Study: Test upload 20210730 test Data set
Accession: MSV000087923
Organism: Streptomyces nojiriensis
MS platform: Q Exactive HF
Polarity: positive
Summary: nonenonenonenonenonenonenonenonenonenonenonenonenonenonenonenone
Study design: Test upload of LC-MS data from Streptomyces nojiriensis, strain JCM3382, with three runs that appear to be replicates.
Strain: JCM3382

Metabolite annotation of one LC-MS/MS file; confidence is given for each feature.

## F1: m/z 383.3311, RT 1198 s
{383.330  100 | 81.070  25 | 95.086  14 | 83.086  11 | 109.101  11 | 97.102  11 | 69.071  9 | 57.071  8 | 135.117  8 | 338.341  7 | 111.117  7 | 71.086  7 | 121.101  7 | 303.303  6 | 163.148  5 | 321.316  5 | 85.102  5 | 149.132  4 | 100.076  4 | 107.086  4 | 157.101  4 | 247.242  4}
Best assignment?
Composition C27H43O+; not identified further.
Fragment ions: 57.071 = C4H9+; 69.071 = C5H9+; 71.086 = C5H11+; 81.070 = C6H9+; 83.086 = C6H11+; 85.102 = C6H13+; 95.086 = C7H11+; 97.102 = C7H13+; 107.086 = C8H11+; 109.101 = C8H13+; 111.117 = C8H15+; 121.101 = C9H13+; 135.117 = C10H15+; 149.132 = C11H17+; 157.101 = C12H13+; 163.148 = C12H19+; 247.242 = C18H31+; 383.330 = C27H43O+ (precursor)

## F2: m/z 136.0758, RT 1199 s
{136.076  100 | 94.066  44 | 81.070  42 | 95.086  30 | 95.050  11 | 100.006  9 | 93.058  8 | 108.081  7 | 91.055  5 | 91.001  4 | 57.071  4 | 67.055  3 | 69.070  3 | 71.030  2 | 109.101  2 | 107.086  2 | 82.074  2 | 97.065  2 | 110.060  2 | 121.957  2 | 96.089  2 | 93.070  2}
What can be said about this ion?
Composition C8H10NO+; not identified further.
Fragment ions: 67.055 = C5H7+ loss of C3H3NO; 69.070 = C5H9+ loss of C3HNO; 81.070 = C6H9+ loss of C2HNO; 91.055 = C7H7+ loss of CH3NO; 93.058 = C6H7N+•; 93.070 = C7H9+ loss of HNCO; 94.066 = C6H8N+ loss of C2H2O; 95.050 = C6H7O+ loss of C2H3N; 97.065 = C6H9O+ loss of C2HN; 108.081 = C7H10N+ loss of CO; 110.060 = C6H8NO+ loss of C2H2; 136.076 = C8H10NO+ (precursor)

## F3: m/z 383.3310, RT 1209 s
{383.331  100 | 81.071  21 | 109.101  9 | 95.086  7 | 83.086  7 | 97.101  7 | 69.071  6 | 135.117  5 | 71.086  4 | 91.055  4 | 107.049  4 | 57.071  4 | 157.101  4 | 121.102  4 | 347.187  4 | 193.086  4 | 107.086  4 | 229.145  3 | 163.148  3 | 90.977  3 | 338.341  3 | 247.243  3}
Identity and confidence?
Composition C27H43O+; not identified further.
Fragment ions: 57.071 = C4H9+; 69.071 = C5H9+; 71.086 = C5H11+; 81.071 = C6H9+; 83.086 = C6H11+; 91.055 = C7H7+; 95.086 = C7H11+; 97.101 = C7H13+; 107.049 = C7H7O+; 107.086 = C8H11+; 109.101 = C8H13+; 121.102 = C9H13+; 135.117 = C10H15+; 157.101 = C12H13+; 163.148 = C12H19+; 247.243 = C18H31+; 383.331 = C27H43O+ (precursor)
Chance of each structure for C27H42O [M+H]+: 3,5-cholestadien-7-one, CC(C)CCCC(C)C1CCC2C3C(=O)C=C4C=CCCC4(C)C3CCC12C: 0.26; Cholest-4,6-Dien-3-One, CC(C)CCCC(C)C1CCC2C3C=CC4=CC(=O)CCC4(C)C3CCC12C: 0.14; CC(C)CCCC(C)C1CCC2C3CC(=O)C4=CC=CCC4(C)C3CCC12C: 0.04; none of these: 0.56

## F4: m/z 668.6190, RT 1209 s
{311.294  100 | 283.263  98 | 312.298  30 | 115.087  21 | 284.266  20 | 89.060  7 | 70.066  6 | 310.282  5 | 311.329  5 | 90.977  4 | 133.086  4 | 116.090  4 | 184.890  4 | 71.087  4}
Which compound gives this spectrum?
Best ion formula, uncertain: C41H82NO5+.
Fragment ions: 283.263 = C18H35O2+; 311.294 = C20H39O2+

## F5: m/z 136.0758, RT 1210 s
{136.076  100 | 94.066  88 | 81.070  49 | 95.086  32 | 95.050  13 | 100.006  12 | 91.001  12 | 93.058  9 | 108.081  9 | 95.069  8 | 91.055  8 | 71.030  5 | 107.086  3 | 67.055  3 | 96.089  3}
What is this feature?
Composition C8H10NO+; not identified further.
Fragment ions: 81.070 = C6H9+ loss of C2HNO; 91.055 = C7H7+ loss of CH3NO; 93.058 = C6H7N+•; 94.066 = C6H8N+ loss of C2H2O; 95.050 = C6H7O+ loss of C2H3N; 108.081 = C7H10N+ loss of CO; 136.076 = C8H10NO+ (precursor)

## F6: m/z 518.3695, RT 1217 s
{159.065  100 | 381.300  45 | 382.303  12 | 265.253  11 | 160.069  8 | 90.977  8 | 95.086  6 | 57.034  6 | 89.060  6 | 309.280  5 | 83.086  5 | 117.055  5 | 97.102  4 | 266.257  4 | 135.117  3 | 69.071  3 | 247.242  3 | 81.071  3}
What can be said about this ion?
Ion C27H52NO8+, likely [M+NH4]+ of C27H48O8; structure open.
Fragment ions: 57.034 = C3H5O+; 83.086 = C6H11+; 95.086 = C7H11+; 97.102 = C7H13+; 117.055 = C5H9O3+; 159.065 = C7H11O4+; 265.253 = C18H33O+; 309.280 = C20H37O2+; 381.300 = C23H41O4+
Chance of each structure for C27H48O8 [M+NH4]+: 2,3-diacetyloxypropyl 12-acetyloxyoctadecanoate, CCCCCCC(CCCCCCCCCCC(=O)OCC(COC(C)=O)OC(C)=O)OC(C)=O: 0.45; 1,3-diacetyloxypropan-2-yl 12-acetyloxyoctadecanoate, CCCCCCC(CCCCCCCCCCC(=O)OC(COC(C)=O)COC(C)=O)OC(C)=O: 0.07; CCCCCCCC(CCCCCCCCCC(=O)OCC(COC(C)=O)OC(C)=O)OC(C)=O: 0.06; 2,3-diacetyloxypropyl 9-acetyloxyoctadecanoate, CCCCCCCCCC(CCCCCCCC(=O)OCC(COC(C)=O)OC(C)=O)OC(C)=O: 0.04; 1,3-diacetyloxypropan-2-yl 10-acetyloxyoctadecanoate, CCCCCCCCC(CCCCCCCCC(=O)OC(COC(C)=O)COC(C)=O)OC(C)=O: 0.03; none of these: 0.35

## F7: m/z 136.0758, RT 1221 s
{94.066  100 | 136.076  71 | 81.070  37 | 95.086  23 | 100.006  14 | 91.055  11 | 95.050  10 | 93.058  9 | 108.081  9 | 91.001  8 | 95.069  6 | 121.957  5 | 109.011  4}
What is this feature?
Composition C8H10NO+; not identified further.
Fragment ions: 81.070 = C6H9+ loss of C2HNO; 91.055 = C7H7+ loss of CH3NO; 94.066 = C6H8N+ loss of C2H2O; 95.050 = C6H7O+ loss of C2H3N; 108.081 = C7H10N+ loss of CO; 136.076 = C8H10NO+ (precursor)

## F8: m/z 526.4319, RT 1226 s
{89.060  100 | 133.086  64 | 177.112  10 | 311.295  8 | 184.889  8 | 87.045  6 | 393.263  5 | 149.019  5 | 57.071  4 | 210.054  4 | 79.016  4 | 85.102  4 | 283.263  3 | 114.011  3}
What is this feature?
Ion C27H60NO8+, likely [M+NH4]+ of C27H56O8; structure open. Likely class: Organooxygen compounds.
Fragment ions: 87.045 = C4H7O2+
Chance of each structure for C27H56O8 [M+NH4]+: CCCCCCCCCCCCCOCCOCCOCCOCCOCCOCCOCCO: 0.19; CCCCCCCCCCCC(C)OCCOCCOCCOCCOCCOCCOCCO (in silico): 0.10; none of these: 0.71

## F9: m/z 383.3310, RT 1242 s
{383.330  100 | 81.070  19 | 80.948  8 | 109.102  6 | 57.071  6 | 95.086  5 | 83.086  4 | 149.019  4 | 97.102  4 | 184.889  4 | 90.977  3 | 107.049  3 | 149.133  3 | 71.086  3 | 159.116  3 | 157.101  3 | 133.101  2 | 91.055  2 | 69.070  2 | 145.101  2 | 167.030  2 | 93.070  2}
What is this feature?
Composition C27H43O+; not identified further.
Fragment ions: 57.071 = C4H9+; 69.070 = C5H9+; 71.086 = C5H11+; 81.070 = C6H9+; 83.086 = C6H11+; 91.055 = C7H7+; 93.070 = C7H9+; 95.086 = C7H11+; 97.102 = C7H13+; 107.049 = C7H7O+; 109.102 = C8H13+; 133.101 = C10H13+; 145.101 = C11H13+; 149.133 = C11H17+; 157.101 = C12H13+; 159.116 = C12H15+; 383.330 = C27H43O+ (precursor)
Chance of each structure for C27H42O [M+H]+: 3,5-cholestadien-7-one, CC(C)CCCC(C)C1CCC2C3C(=O)C=C4C=CCCC4(C)C3CCC12C: 0.23; CC(C)CCCC(C)C1CCC2C3=CC=C4CC(=O)CCC4(C)C3CCC21C: 0.10; CC(C)CCCC(C)C1CCC2C3=CC(=O)C45CC4CCC5(C)C3CCC21C: 0.10; CC(C)CCCC(C)C1CCC2C3C(C=O)=C4C=CCCC4(C)C3CCC12C: 0.08; none of these: 0.49

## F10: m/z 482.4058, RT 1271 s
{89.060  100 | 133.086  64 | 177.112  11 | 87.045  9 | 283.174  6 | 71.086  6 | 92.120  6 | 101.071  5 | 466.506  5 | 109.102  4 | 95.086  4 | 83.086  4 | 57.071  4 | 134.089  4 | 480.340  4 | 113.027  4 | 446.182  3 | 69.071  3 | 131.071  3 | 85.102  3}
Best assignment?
Ion C25H56NO7+, likely [M+NH4]+ of C25H52O7; structure open. Likely class: Organooxygen compounds.
Fragment ions: 57.071 = C4H9+; 71.086 = C5H11+; 83.086 = C6H11+; 87.045 = C4H7O2+; 95.086 = C7H11+; 109.102 = C8H13+
Chance of each structure for C25H52O7 [M+NH4]+: CCCCCCCCCCCCCOCCOCCOCCOCCOCCOCCO: 0.30; CC(C)CCCCCCCCCCOCCOCCOCCOCCOCCOCCO: 0.11; none of these: 0.59

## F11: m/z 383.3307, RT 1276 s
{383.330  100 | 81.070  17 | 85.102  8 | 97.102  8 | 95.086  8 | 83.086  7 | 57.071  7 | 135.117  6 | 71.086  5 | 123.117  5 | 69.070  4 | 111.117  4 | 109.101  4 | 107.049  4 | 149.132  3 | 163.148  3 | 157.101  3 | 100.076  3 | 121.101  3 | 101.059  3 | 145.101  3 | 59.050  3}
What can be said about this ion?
Composition C27H43O+; not identified further.
Fragment ions: 57.071 = C4H9+; 59.050 = C3H7O+; 69.070 = C5H9+; 71.086 = C5H11+; 81.070 = C6H9+; 83.086 = C6H11+; 85.102 = C6H13+; 95.086 = C7H11+; 97.102 = C7H13+; 107.049 = C7H7O+; 109.101 = C8H13+; 111.117 = C8H15+; 121.101 = C9H13+; 123.117 = C9H15+; 135.117 = C10H15+; 145.101 = C11H13+; 149.132 = C11H17+; 157.101 = C12H13+; 163.148 = C12H19+; 383.330 = C27H43O+ (precursor)
Chance of each structure: 3,5-cholestadien-7-one, CC(C)CCCC(C)C1CCC2C3C(=O)C=C4C=CCCC4(C)C3CCC12C as [M+H]+: 0.18; CC(C)CCCC(C)C1CCC2C3C=CC4CC(=O)C=CC4(C)C3CCC12C as [M+H]+: 0.03; cholesta-5,7-dien-3beta,25-diol, CC(CCCC(C)(C)O)C1CCC2C3=CC=C4CC(O)CCC4(C)C3CCC21C as [M+H-H2O]+: 0.03; none of these: 0.76

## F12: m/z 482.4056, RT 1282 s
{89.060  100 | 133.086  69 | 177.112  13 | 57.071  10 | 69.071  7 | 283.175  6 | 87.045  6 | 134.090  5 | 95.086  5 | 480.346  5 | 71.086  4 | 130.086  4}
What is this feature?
Ion C25H56NO7+, likely [M+NH4]+ of C25H52O7; structure open. Likely class: Organooxygen compounds.
Fragment ions: 57.071 = C4H9+; 69.071 = C5H9+; 71.086 = C5H11+; 87.045 = C4H7O2+; 95.086 = C7H11+; 283.175 = C12H27O7+
Chance of each structure for C25H52O7 [M+NH4]+: CCCCCCCCCCCCCOCCOCCOCCOCCOCCOCCO: 0.30; CC(C)CCCCCCCCCCOCCOCCOCCOCCOCCOCCO: 0.11; none of these: 0.59

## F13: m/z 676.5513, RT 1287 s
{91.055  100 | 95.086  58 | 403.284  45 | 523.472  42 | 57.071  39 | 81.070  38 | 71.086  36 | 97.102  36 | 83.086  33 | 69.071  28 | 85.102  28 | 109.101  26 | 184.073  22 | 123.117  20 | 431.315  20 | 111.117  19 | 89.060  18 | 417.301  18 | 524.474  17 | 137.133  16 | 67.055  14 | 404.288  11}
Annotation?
Ion C41H74NO6+, likely [M+NH4]+ of C41H70O6; structure open. Likely class: Glycerolipids.
Fragment ions: 57.071 = C4H9+; 67.055 = C5H7+; 69.071 = C5H9+; 71.086 = C5H11+; 81.070 = C6H9+; 83.086 = C6H11+; 85.102 = C6H13+; 91.055 = C7H7+; 95.086 = C7H11+; 97.102 = C7H13+; 109.101 = C8H13+; 111.117 = C8H15+; 123.117 = C9H15+; 137.133 = C10H17+; 184.073 = C9H12O4+•; 403.284 = C25H39O4+; 417.301 = C26H41O4+; 523.472 = C33H63O4+

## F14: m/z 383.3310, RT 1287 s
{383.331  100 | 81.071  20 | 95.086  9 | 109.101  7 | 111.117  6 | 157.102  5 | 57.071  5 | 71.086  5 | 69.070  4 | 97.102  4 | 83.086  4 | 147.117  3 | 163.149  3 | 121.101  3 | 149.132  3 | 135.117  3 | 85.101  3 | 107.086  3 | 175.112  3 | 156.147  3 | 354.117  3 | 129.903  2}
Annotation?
Composition C27H43O+; not identified further. Likely class: Steroids and steroid derivatives.
Fragment ions: 57.071 = C4H9+; 69.070 = C5H9+; 71.086 = C5H11+; 81.071 = C6H9+; 83.086 = C6H11+; 85.101 = C6H13+; 95.086 = C7H11+; 97.102 = C7H13+; 107.086 = C8H11+; 109.101 = C8H13+; 111.117 = C8H15+; 121.101 = C9H13+; 135.117 = C10H15+; 147.117 = C11H15+; 149.132 = C11H17+; 157.102 = C12H13+; 163.149 = C12H19+; 175.112 = C12H15O+; 383.331 = C27H43O+ (precursor)
Chance of each structure for C27H42O [M+H]+: 3,5-cholestadien-7-one, CC(C)CCCC(C)C1CCC2C3C(=O)C=C4C=CCCC4(C)C3CCC12C: 0.31; CC(C)CCCC(C)C1CCC2C3=CC=C4CC(=O)CCC4(C)C3CCC21C: 0.23; CC(C)CCCC(C)C1CCC2C3C(C=O)=C4C=CCCC4(C)C3CCC12C: 0.05; CC(C)CCCC(C)C1CCC2C3CC(=O)C4=CC=CCC4(C)C3CCC12C: 0.05; none of these: 0.36

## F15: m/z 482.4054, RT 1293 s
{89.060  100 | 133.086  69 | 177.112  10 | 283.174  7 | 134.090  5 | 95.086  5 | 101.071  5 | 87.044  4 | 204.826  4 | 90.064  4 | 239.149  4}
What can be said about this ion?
Ion C25H56NO7+, likely [M+NH4]+ of C25H52O7; structure open. Likely class: Organooxygen compounds.
Fragment ions: 87.044 = C4H7O2+; 95.086 = C7H11+
Chance of each structure for C25H52O7 [M+NH4]+: CCCCCCCCCCCCCOCCOCCOCCOCCOCCOCCO: 0.28; CCCCCCCCCCCC(C)OCCOCCOCCOCCOCCOCCO (in silico): 0.06; none of these: 0.66

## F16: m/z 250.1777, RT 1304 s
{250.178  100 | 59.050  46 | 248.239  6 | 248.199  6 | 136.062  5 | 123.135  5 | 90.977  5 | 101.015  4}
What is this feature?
Composition C13H25NNaO2+; not identified further. Another ion of the same compound would help confirm this.
Fragment ions: 59.050 = C3H7O+; 250.178 = C13H25NNaO2+ (precursor)

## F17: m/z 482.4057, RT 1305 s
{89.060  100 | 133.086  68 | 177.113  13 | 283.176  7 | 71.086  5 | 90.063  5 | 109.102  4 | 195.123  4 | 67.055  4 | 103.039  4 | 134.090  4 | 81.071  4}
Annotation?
Ion C25H56NO7+, likely [M+NH4]+ of C25H52O7; structure open. Likely class: Organooxygen compounds.
Fragment ions: 71.086 = C5H11+; 109.102 = C8H13+; 195.123 = C8H19O5+; 283.176 = C12H27O7+
Chance of each structure for C25H52O7 [M+NH4]+: CCCCCCCCCCCCCOCCOCCOCCOCCOCCOCCO: 0.21; CCCCCCCCCCCC(C)OCCOCCOCCOCCOCCOCCO (in silico): 0.12; CC(C)CCCCCCCCCCOCCOCCOCCOCCOCCOCCO: 0.03; none of these: 0.64

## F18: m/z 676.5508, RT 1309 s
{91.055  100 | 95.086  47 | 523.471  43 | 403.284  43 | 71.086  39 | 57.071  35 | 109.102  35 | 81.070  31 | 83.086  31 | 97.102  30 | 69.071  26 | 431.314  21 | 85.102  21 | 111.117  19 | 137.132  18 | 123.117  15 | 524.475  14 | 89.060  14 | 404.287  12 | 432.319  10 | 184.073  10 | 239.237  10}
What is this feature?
Ion C41H74NO6+, likely [M+NH4]+ of C41H70O6; structure open. Likely class: Glycerolipids.
Fragment ions: 57.071 = C4H9+; 69.071 = C5H9+; 71.086 = C5H11+; 81.070 = C6H9+; 83.086 = C6H11+; 85.102 = C6H13+; 91.055 = C7H7+; 95.086 = C7H11+; 97.102 = C7H13+; 109.102 = C8H13+; 111.117 = C8H15+; 123.117 = C9H15+; 137.132 = C10H17+; 184.073 = C9H12O4+•; 239.237 = C16H31O+; 403.284 = C25H39O4+

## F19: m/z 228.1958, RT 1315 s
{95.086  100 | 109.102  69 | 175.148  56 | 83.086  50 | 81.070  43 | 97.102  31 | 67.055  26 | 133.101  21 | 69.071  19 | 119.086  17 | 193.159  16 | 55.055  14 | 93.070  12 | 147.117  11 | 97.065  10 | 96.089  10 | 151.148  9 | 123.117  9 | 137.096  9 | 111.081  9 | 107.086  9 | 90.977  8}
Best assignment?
Composition C13H26NO2+; not identified further. Likely class: Fatty Acyls.
Fragment ions: 55.055 = C4H7+; 67.055 = C5H7+; 69.071 = C5H9+; 81.070 = C6H9+; 83.086 = C6H11+; 93.070 = C7H9+; 95.086 = C7H11+; 97.065 = C6H9O+; 97.102 = C7H13+; 107.086 = C8H11+; 109.102 = C8H13+; 111.081 = C7H11O+; 119.086 = C9H11+; 123.117 = C9H15+; 133.101 = C10H13+ loss of C3H13NO2; 147.117 = C11H15+ loss of C2H11NO2; 151.148 = C11H19+ loss of C2H7NO2; 175.148 = C13H19+ loss of 2 H2O + NH3; 193.159 = C13H21O+ loss of H2O + NH3

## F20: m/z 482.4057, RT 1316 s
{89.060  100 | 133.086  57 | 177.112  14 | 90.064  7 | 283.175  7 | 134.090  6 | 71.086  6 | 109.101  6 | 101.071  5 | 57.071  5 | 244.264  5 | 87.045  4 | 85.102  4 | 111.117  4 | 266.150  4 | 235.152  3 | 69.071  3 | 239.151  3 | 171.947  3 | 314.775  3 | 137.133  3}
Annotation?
Ion C25H56NO7+, likely [M+NH4]+ of C25H52O7; structure open. Likely class: Organooxygen compounds.
Fragment ions: 57.071 = C4H9+; 71.086 = C5H11+; 85.102 = C6H13+; 87.045 = C4H7O2+; 109.101 = C8H13+; 244.264 = C15H34NO+
Chance of each structure for C25H52O7 [M+NH4]+: CCCCCCCCCCCCCOCCOCCOCCOCCOCCOCCO: 0.30; CC(C)CCCCCCCCCCOCCOCCOCCOCCOCCOCCO: 0.11; none of these: 0.59

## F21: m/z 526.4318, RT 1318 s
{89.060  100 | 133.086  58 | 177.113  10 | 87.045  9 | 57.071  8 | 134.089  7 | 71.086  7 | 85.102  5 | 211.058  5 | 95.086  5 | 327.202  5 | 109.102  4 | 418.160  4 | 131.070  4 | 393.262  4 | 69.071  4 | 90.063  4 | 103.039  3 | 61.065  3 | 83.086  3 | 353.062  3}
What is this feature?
Ion C27H60NO8+, likely [M+NH4]+ of C27H56O8; structure open. Likely class: Organooxygen compounds.
Fragment ions: 57.071 = C4H9+; 71.086 = C5H11+; 85.102 = C6H13+; 87.045 = C4H7O2+; 95.086 = C7H11+; 109.102 = C8H13+; 131.070 = C6H11O3+; 327.202 = C14H31O8+
Chance of each structure for C27H56O8 [M+NH4]+: CCCCCCCCCCCCCOCCOCCOCCOCCOCCOCCOCCO: 0.19; CCCCCCCCCCCC(C)OCCOCCOCCOCCOCCOCCOCCO (in silico): 0.10; none of these: 0.71

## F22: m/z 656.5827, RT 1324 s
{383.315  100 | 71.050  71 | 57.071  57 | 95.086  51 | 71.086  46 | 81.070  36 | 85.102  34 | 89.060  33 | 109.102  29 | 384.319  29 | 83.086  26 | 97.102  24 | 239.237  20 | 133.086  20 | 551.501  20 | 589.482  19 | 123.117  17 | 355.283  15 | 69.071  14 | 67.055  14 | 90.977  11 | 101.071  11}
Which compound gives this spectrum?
Ion C39H78NO6+, likely [M+NH4]+ of C39H74O6; structure open. Likely class: Glycerolipids.
Fragment ions: 57.071 = C4H9+; 67.055 = C5H7+; 69.071 = C5H9+; 71.050 = C4H7O+; 71.086 = C5H11+; 81.070 = C6H9+; 83.086 = C6H11+; 85.102 = C6H13+; 95.086 = C7H11+; 97.102 = C7H13+; 109.102 = C8H13+; 123.117 = C9H15+; 239.237 = C16H31O+; 383.315 = C23H43O4+

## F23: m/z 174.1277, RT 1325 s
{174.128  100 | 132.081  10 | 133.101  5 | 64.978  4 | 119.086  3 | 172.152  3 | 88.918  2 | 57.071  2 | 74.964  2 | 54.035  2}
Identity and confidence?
Composition C12H16N+; not identified further.
Fragment ions: 57.071 = C4H9+; 119.086 = C9H11+ loss of C3H5N; 132.081 = C9H10N+ loss of C3H6; 133.101 = C10H13+ loss of C2H3N; 174.128 = C12H16N+ (precursor)

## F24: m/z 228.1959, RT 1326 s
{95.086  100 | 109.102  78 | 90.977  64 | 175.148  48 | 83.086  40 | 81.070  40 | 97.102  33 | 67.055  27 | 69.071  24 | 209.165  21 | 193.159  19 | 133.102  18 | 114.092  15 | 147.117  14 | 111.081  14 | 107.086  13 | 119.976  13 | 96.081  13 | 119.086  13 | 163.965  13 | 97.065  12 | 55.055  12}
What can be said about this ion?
Composition C13H26NO2+; not identified further.
Fragment ions: 55.055 = C4H7+; 67.055 = C5H7+; 69.071 = C5H9+; 81.070 = C6H9+; 83.086 = C6H11+; 95.086 = C7H11+; 96.081 = C6H10N+; 97.065 = C6H9O+; 97.102 = C7H13+; 107.086 = C8H11+; 109.102 = C8H13+; 111.081 = C7H11O+; 114.092 = C6H12NO+; 119.086 = C9H11+; 133.102 = C10H13+ loss of C3H13NO2; 147.117 = C11H15+ loss of C2H11NO2; 175.148 = C13H19+ loss of 2 H2O + NH3; 193.159 = C13H21O+ loss of H2O + NH3

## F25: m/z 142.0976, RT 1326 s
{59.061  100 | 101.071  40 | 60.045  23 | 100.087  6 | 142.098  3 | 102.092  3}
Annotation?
Composition C6H12N3O+; not identified further. Likely class: Carboxylic acids and derivatives.
Fragment ions: 59.061 = C2H7N2+ loss of C4H5NO; 60.045 = C2H6NO+ loss of C4H6N2; 100.087 = C4H10N3+ loss of C2H2O; 101.071 = C4H9N2O+ loss of C2H3N; 142.098 = C6H12N3O+ (precursor)
